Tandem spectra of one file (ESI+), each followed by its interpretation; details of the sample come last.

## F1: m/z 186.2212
41.0387 10 "C3H5+"
57.0702 28 "C4H9+"
74.0965 17 "C4H12N+"
86.0959 4 "C5H12N+"
126.0551 3
130.1581 69 "C8H20N+ (C4H8 lost)"
186.2209 100 "C12H28N+ (precursor)"
The ion is C12H28N+. Estimated probability 1.00.

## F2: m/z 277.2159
43.0552 80
55.0548 45 "C4H7+"
57.0328 20 "C3H5O+"
67.0557 40
71.0855 100 "C5H11+"
77.0385 23 "C6H5+"
79.0537 46 "C6H7+"
81.0704 44 "C6H9+"
93.0698 48 "C7H9+"
95.0853 70 "C7H11+"
97.0641 32 "C6H9O+"
99.0823 34
105.0679 35
107.0503 21
107.0848 52 "C8H11+"
113.0972 28
119.0851 27 "C9H11+"
135.1151 23
151.1123 30
157.8736 37
179.1427 29 "C12H19O+ (C6H10O lost)"
277.2136 22 "C18H29O2+ (precursor)"
The ion is C18H29O2+. Estimated probability 1.00.

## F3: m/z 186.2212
41.0388 22 "C3H5+"
56.9643 2
57.0696 34 "C4H9+"
60.9363 2
69.0688 2 "C5H9+"
74.0960 23 "C4H12N+"
96.9387 4
109.9231 3
128.1443 2
130.1589 45 "C8H20N+ (C4H8 lost)"
131.1609 2
142.0743 3
168.9879 2
186.2200 100 "C12H28N+ (precursor)"
The ion is C12H28N+. Estimated probability 1.00.

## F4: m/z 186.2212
41.0391 11 "C3H5+"
57.0705 32 "C4H9+"
74.0967 29 "C4H12N+"
81.9521 3
84.0452 3
86.0963 2 "C5H12N+"
128.1435 3 "C8H18N+ (C4H10 lost)"
130.1589 55 "C8H20N+ (C4H8 lost)"
138.9772 3
186.2213 100 "C12H28N+ (precursor)"
The ion is C12H28N+. Estimated probability 1.00.

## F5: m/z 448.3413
55.0546 7 "C4H7+"
60.0813 21 "C3H10N+"
69.0680 5
81.0693 5 "C6H9+"
83.0864 3
85.0282 44 "C4H5O2+"
85.0629 5
95.0854 4 "C7H11+"
103.0399 4
121.1000 6 "C9H13+"
144.1006 4 "C7H14NO2+"
151.1102 6
157.0476 4
236.1725 4
273.7872 6
279.8978 4
353.2247 4
374.1974 3
381.7849 3
387.2113 3
411.2066 3
448.3408 100 "C27H46NO4+ (precursor)"
The ion is C27H46NO4+. Estimated probability 0.99.

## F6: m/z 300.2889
55.0546 15 "C4H7+"
56.0496 17 "C3H6N+"
57.0691 8 "C4H9+"
58.0270 6
58.9606 10
60.0456 7
67.0550 19 "C5H7+"
71.0840 8
81.0696 21 "C6H9+"
83.0862 34 "C6H11+"
86.0591 7 "C4H8NO+"
95.0863 9
110.0939 7
124.1115 7 "C8H14N+"
157.9892 9
164.8718 16
184.2021 6
199.1061 6
235.9828 7
252.2664 33 "C17H34N+ (CH4O2 lost)"
264.2649 32
282.2775 100 "C18H36NO+ (H2O lost)"
The ion is C18H38NO2+. Estimated probability 1.00.

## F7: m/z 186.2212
41.0390 19 "C3H5+"
57.0703 25 "C4H9+"
59.9285 1
68.9969 2
72.0813 6 "C4H10N+"
74.0969 25 "C4H12N+"
86.0954 5 "C5H12N+"
105.0705 2
108.9701 2
110.9642 2
127.9495 2
128.1392 4
130.1587 23 "C8H20N+ (C4H8 lost)"
140.9107 3
157.8844 2
171.1116 1
186.2211 100 "C12H28N+ (precursor)"
The ion is C12H28N+. Estimated probability 1.00.

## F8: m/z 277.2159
43.0551 62
55.0542 25 "C4H7+"
59.0488 19 "C3H7O+"
67.0540 37 "C5H7+"
69.0713 33
71.0806 20
79.0546 65 "C6H7+"
81.0701 25 "C6H9+"
83.0860 41 "C6H11+"
91.0528 19
93.0703 100 "C7H9+"
95.0848 62 "C7H11+"
105.0684 56
107.0865 38
133.0998 19 "C10H13+"
135.1146 28
151.1100 23
161.1335 18
165.1623 21 "C12H21+"
179.1422 30 "C12H19O+ (C6H10O lost)"
183.8940 18
199.8873 25
The ion is C18H29O2+. Estimated probability 1.00.

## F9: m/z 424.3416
55.0540 6 "C4H7+"
60.0808 14 "C3H10N+"
69.0694 6 "C5H9+"
83.0864 8
85.0282 78 "C4H5O2+"
97.0998 3
111.1158 4 "C8H15+"
424.3410 100 "C25H46NO4+ (precursor)"
The ion is C25H46NO4+. Estimated probability 1.00.

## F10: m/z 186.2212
41.0389 14 "C3H5+"
51.9405 2
57.0702 31 "C4H9+"
74.0970 19 "C4H12N+"
113.9764 3
130.1587 47 "C8H20N+ (C4H8 lost)"
156.9813 2
172.8993 3
186.2206 100 "C12H28N+ (precursor)"
The ion is C12H28N+. Estimated probability 1.00.

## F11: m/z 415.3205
107.0833 23
109.1022 17
111.0412 16
117.0677 15
119.0845 82 "C9H11+"
123.1157 13 "C9H15+"
133.1007 19 "C10H13+"
147.1154 17 "C11H15+"
151.1079 17
157.1026 17
161.1299 19
173.1334 14
175.1105 17 "C12H15O+"
213.1642 22 "C16H21+"
215.0826 23
218.1231 16
271.2057 100 "C19H27O+"
279.2124 13
351.3022 79 "C26H39+ (CH2O2 + H2O lost)"
369.3096 41
397.1392 13
415.3194 28 "C27H43O3+ (precursor)"
The ion is C27H43O3+. Estimated probability 0.99.
Chance of each structure for C27H42O3 [M+H]+: 0.05 3beta-HYDROXYISOALLOSPIROST-9(11)-ENE, CC1CCC2(OC1)OC1CC3C4CCC5CC(O)CCC5(C)C4=CCC3(C)C1C2C; 0.04 Pseudodiosgenin, CC1=C(CCC(C)CO)OC2CC3C4CC=C5CC(O)CCC5(C)C4CCC3(C)C12; 0.04 diosgenin, CC1CCC2(OC1)OC1CC3C4CC=C5CC(O)CCC5(C)C4CCC3(C)C1C2C; 0.87 other

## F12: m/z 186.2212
41.0396 7
57.0703 36 "C4H9+"
74.0966 31 "C4H12N+"
130.1593 49 "C8H20N+ (C4H8 lost)"
186.2209 100 "C12H28N+ (precursor)"
The ion is C12H28N+. Estimated probability 1.00.

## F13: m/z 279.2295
41.0386 8 "C3H5+"
57.0707 26
67.0541 36 "C5H7+"
71.0853 10 "C5H11+"
81.0699 80 "C6H9+"
83.0859 10 "C6H11+"
85.1001 7 "C6H13+"
95.0487 25 "C6H7O+"
95.0855 41 "C7H11+"
99.0797 6 "C6H11O+"
108.0868 5
109.1014 40 "C8H13+"
123.1161 7 "C9H15+"
132.9018 5
145.0993 12
149.0200 7
163.1115 10 "C11H15O+"
209.0927 5
219.1738 100 "C15H23O+ (C3H8O lost)"
220.1762 7
233.8551 10
261.2271 8
The ion is C18H31O2+. Estimated probability 1.00.

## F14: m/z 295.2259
43.0547 69 "C3H7+"
45.0342 44 "C2H5O+"
55.0547 100 "C4H7+"
69.0698 36 "C5H9+"
71.0485 38 "C4H7O+"
71.0858 63 "C5H11+"
88.9770 34
90.9764 34
93.0700 58 "C7H9+"
95.0850 92 "C7H11+"
99.0800 61 "C6H11O+"
107.0472 39
107.0852 68 "C8H11+"
117.0684 35
123.0810 34 "C8H11O+"
135.1188 50
147.1159 32 "C11H15+"
155.1057 45 "C9H15O2+"
163.1100 34
179.1408 40
188.8949 36
202.8702 49
The ion is C18H31O3+. Estimated probability 1.00.

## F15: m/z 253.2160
41.0388 10 "C3H5+"
43.0544 9 "C3H7+"
55.0539 13 "C4H7+"
57.0699 100 "C4H9+"
59.0480 7 "C3H7O+"
69.0697 25 "C5H9+"
81.0693 23 "C6H9+"
83.0854 8 "C6H11+"
84.0790 7
85.0656 11
85.1015 8 "C6H13+"
91.0533 11 "C7H7+"
97.1006 15 "C7H13+"
98.9824 11
105.0689 19 "C8H9+"
109.0645 13 "C7H9O+"
109.0998 28
118.8712 15
119.0830 11
133.0981 10
137.0802 13
184.8836 8
The ion is C16H29O2+. Estimated probability 0.97.

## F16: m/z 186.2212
41.0395 7
57.0705 33 "C4H9+"
71.0489 3
71.0843 3 "C5H11+"
74.0969 19 "C4H12N+"
86.0959 3 "C5H12N+"
130.1583 62 "C8H20N+ (C4H8 lost)"
158.9784 3
186.2209 100 "C12H28N+ (precursor)"
The ion is C12H28N+. Likely class: Organonitrogen compounds. Estimated probability 1.00.

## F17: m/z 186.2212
41.0392 20 "C3H5+"
57.0701 34 "C4H9+"
74.0969 17 "C4H12N+"
82.9614 2
86.0960 3 "C5H12N+"
128.1429 4 "C8H18N+ (C4H10 lost)"
130.1591 54 "C8H20N+ (C4H8 lost)"
186.2207 100 "C12H28N+ (precursor)"
The ion is C12H28N+. Estimated probability 1.00.

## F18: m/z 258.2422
43.0553 33
44.0502 37 "C2H6N+"
57.0701 49 "C4H9+"
62.0608 27 "C2H8NO+"
71.0849 10 "C5H11+"
72.0439 13 "C3H6NO+"
81.0698 7 "C6H9+"
85.1017 8 "C6H13+"
93.9731 9
136.8812 9
168.8709 11
180.8685 10
181.0615 7
184.8654 10
195.8721 9
207.8758 7
212.2361 8 "C14H30N+ (CH2O2 lost)"
230.2458 100 "C14H32NO+ (CO lost)"
231.2473 15
240.2318 28 "C15H30NO+ (H2O lost)"
241.2374 15
258.2395 12 "C15H32NO2+ (precursor)"
Ion C15H32NO2+, likely [M+H]+ of C15H31NO2; structure open. Estimated probability 0.94.
Chance of each structure for C15H31NO2 [M+H]+: 0.12 CCCCCCCCCCCCN(C=O)CCO (in silico); 0.88 other

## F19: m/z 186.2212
41.0389 19 "C3H5+"
55.0552 2
57.0703 31 "C4H9+"
72.9356 2
74.0965 5 "C4H12N+"
84.9377 3
93.0568 3
130.1580 34 "C8H20N+ (C4H8 lost)"
142.0698 2
143.8721 2
157.8895 2
186.2206 100 "C12H28N+ (precursor)"
The ion is C12H28N+. Estimated probability 1.00.

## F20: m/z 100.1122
41.0390 6 "C3H5+ (C3H9N lost)"
43.0548 12 "C3H7+ (C3H7N lost)"
44.0501 100 "C2H6N+ (C4H8 lost)"
55.0544 50 "C4H7+ (C2H7N lost)"
55.9352 26
57.9338 9
58.0288 41
58.0637 4
69.0325 14
71.9287 91
71.9494 12
72.0811 75 "C4H10N+ (C2H4 lost)"
72.9369 45
83.0850 18 "C6H11+ (NH3 lost)"
100.1105 15
Ion C6H14N+, likely [M+H]+ of C6H13N; structure open. Estimated probability 0.96.
Chance of each structure for C6H13N [M+H]+: 0.23 CC1CCCCN1; 0.06 4-Methylpiperidine, CC1CCNCC1; 0.05 Hexamethyleneimine, C1CCCNCC1; 0.05 Cyclohexylamine, NC1CCCCC1; 0.61 other

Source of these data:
Species: Homo sapiens
Instrument: 6545 Q-TOF LC/MS
Dataset: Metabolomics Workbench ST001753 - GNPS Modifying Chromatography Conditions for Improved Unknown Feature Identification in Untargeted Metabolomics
